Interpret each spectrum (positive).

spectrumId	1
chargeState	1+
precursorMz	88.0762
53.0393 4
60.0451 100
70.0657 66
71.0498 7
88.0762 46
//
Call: C4H10NO+; most likely C4H9NO as [M+H]+. No structure assigned. (p = 0.91). RT 6.8 min.
Structure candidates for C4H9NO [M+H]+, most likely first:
  41% N-ethylacetamide, CCNC(C)=O
  6% 3-methylazetidin-2-ol, CC1CNC1O
  6% 1-methylazetidin-2-ol, CN1CCC1O
  4% 2-methylazetidin-2-ol, CC1(O)CCN1
  43% not listed
Peak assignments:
  53.0393 C4H5+
  60.0451 C2H6NO+
  70.0657 C4H8N+
  71.0498 C4H7O+
  88.0762 C4H10NO+ (precursor)

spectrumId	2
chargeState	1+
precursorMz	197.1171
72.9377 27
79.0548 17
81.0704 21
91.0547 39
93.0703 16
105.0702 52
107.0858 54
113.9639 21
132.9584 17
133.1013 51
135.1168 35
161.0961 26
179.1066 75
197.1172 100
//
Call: C11H17O3+; most likely C11H16O3 as [M+H]+. No structure assigned. (p = 0.93). RT 6.8 min.
Structure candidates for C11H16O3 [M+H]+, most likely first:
  20% Loliolide, CC1(C)CC(O)CC2(C)OC(=O)C=C12
  8% 2-hydroxy-8-methyl-10-oxatricyclo[5.4.0.04,8]undecan-9-one, CC12C(=O)OCC3C(O)CC1CCC32
  7% 8-hydroxy-5,5-dimethyl-4-oxatricyclo[5.2.1.02,6]decan-3-one, CC1(C)OC(=O)C2C3CC(O)C(C3)C21
  3% 1-hydroxy-8-methyl-4-oxatricyclo[4.3.1.13,8]undecan-5-one, CC12CC3CC(O)(CC(C1)C(=O)O3)C2
  62% not listed
Peak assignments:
  79.0548 C6H7+
  81.0704 C6H9+
  91.0547 C7H7+
  93.0703 C7H9+
  105.0702 C8H9+
  107.0858 C8H11+
  133.1013 C10H13+
  135.1168 C10H15+
  161.0961 C11H13O+
  179.1066 C11H15O2+
  197.1172 C11H17O3+ (precursor)

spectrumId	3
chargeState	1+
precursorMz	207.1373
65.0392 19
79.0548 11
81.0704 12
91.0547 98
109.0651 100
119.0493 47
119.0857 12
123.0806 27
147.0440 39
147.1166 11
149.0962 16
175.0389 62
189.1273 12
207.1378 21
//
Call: Composition C13H19O2+; not identified further. (p = 0.99). RT 7.1 min.
Peak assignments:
  65.0392 C5H5+
  79.0548 C6H7+
  81.0704 C6H9+
  91.0547 C7H7+
  109.0651 C7H9O+
  119.0493 C8H7O+
  119.0857 C9H11+
  123.0806 C8H11O+
  147.1166 C11H15+
  149.0962 C10H13O+
  189.1273 C13H17O+
  207.1378 C13H19O2+ (precursor)

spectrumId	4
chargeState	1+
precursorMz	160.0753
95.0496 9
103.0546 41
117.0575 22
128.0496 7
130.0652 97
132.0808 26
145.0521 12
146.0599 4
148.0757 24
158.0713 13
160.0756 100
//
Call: Composition C10H10NO+; not identified further. Class: Indoles and derivatives. (p = 1.00). RT 7.0 min.
Peak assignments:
  95.0496 C6H7O+
  103.0546 C8H7+
  117.0575 C8H7N+•
  128.0496 C9H6N+
  130.0652 C9H8N+
  132.0808 C9H10N+
  145.0521 C9H7NO+•
  146.0599 C9H8NO+

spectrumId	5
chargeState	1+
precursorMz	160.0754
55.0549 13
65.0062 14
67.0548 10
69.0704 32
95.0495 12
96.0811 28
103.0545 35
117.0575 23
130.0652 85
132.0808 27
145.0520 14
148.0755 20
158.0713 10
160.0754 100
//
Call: Composition C10H10NO+; not identified further. (p = 1.00). RT 7.2 min.
Peak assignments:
  55.0549 C4H7+
  67.0548 C5H7+
  95.0495 C6H7O+
  103.0545 C8H7+
  117.0575 C8H7N+•
  130.0652 C9H8N+
  132.0808 C9H10N+
  145.0520 C9H7NO+•

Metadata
Organism or sample type: Arabidopsis thaliana
Acquired on: Q Exactive
Genotype: wild type (Col)
Time: 6 h after wounding
Extract: methanol-water (1:1)
Setting: ambient light
Material: leaves
Treatment: wounding
Method: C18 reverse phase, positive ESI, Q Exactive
Title: Athaliana WT mutant 0-6h positive mode
